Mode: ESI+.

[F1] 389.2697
131.0858(7) [C10H11+] 143.0869(3) 159.1171(3) 173.1332(100) [C13H17+] 174.1363(12) 185.1335(18) [C14H17+] 186.1378(3) 255.2106(28) [C19H27+] 256.2141(5)
Result: Likely formula C24H36O4 ([M+H]+, ion C24H37O4+). Likely class: Prenol lipids. Confidence 0.99. Eluted at 13.1 min.
Structure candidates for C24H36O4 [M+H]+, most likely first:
- CC(C)c1ccc2c(c1)CCC1C(C)(C(=O)OCCOCCO)CCCC21C 48%
- CC(C)c1ccc2c(c1)CCC1CC(C)(C(=O)OCCOCCO)CCC21C 10%
- something else 42%

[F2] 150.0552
77.0374(10) 94.0648(11) [C6H8N+ (loss of C2O2)] 104.0496(12) [C7H6N+ (loss of CH2O2)] 106.0652(3) [C7H8N+ (loss of CO2)] 122.0593(5) 150.0561(100) [C8H8NO2+ precursor]
Result: Ion formula C8H8NO2+; adduct and structure open. Confidence 1.00. Eluted at 13.2 min.

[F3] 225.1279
91.0540(19) [C7H7+] 103.0544(4) 107.0495(8) [C7H7O+] 117.0700(5) [C9H9+] 119.0860(15) [C9H11+] 128.0624(18) [C10H8+•] 129.0685(8) 132.0569(4) 147.0812(100) [C10H11O+ (loss of C6H6)] 148.0840(12) 225.1285(7) [C16H17O+ precursor]
Result: Ion formula C16H17O+; adduct and structure open. Confidence 1.00. Eluted at 13.5 min.

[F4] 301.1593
91.0537(8) [C7H7+] 103.0540(27) [C8H7+] 104.0583(5) 105.0698(69) [C8H9+] 106.0732(5) 115.0540(9) [C9H7+] 117.0703(34) [C9H9+] 129.0692(3) 145.0650(44) [C10H9O+] 146.0680(4) 165.0704(5) [C13H9+] 167.0846(6) 180.0938(5) 181.0659(5) [C13H9O+] 194.0731(5) 195.1184(5) [C15H15+] 208.0889(7) 223.1122(100) [C16H15O+ (loss of C6H6)] 224.1166(16) 301.1586(85) [C22H21O+ precursor]
Result: Best ion formula, uncertain: C22H21O+. Confidence 0.84. Eluted at 15.3 min.

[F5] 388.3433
81.0692(7) [C6H9+] 83.0850(8) [C6H11+] 95.0853(8) [C7H11+] 109.1014(5) [C8H13+] 121.1011(8) [C9H13+] 265.2519(13) 309.2793(100) [C20H37O2+ (loss of C2H9NO2)] 310.2819(25) 371.3180(9) [C22H43O4+ (loss of NH3)]
Result: Ion formula C22H46NO4+; adduct and structure open. Likely class: Fatty Acyls. Confidence 1.00. Eluted at 16.3 min.

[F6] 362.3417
69.0690(3) 79.0528(3) 81.0689(9) 83.0851(18) [C6H11+] 93.0701(5) [C7H9+] 95.0850(14) [C7H11+] 97.0649(3) [C6H9O+] 97.1008(7) [C7H13+] 100.0763(3) [C5H10NO+] 100.1121(7) [C6H14N+] 105.0698(4) [C8H9+] 107.0859(4) [C8H11+] 109.1012(10) [C8H13+] 114.0913(4) [C6H12NO+] 119.0849(4) [C9H11+] 362.3413(100) [C24H44NO+ precursor]
Result: Likely formula C24H43NO ([M+H]+, ion C24H44NO+). Likely class: Fatty Acyls. Confidence 0.96. Eluted at 16.8 min.

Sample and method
Organism or sample type: Burkholderia
MS platform: impact
Extract: solid-phase extraction
Time: 48 h
Medium: LB
Strain: Burkholderia thailandensis E264
Study: Burkholderia trimethoprim LB
Tags: Burkholderia, Trimethoprim
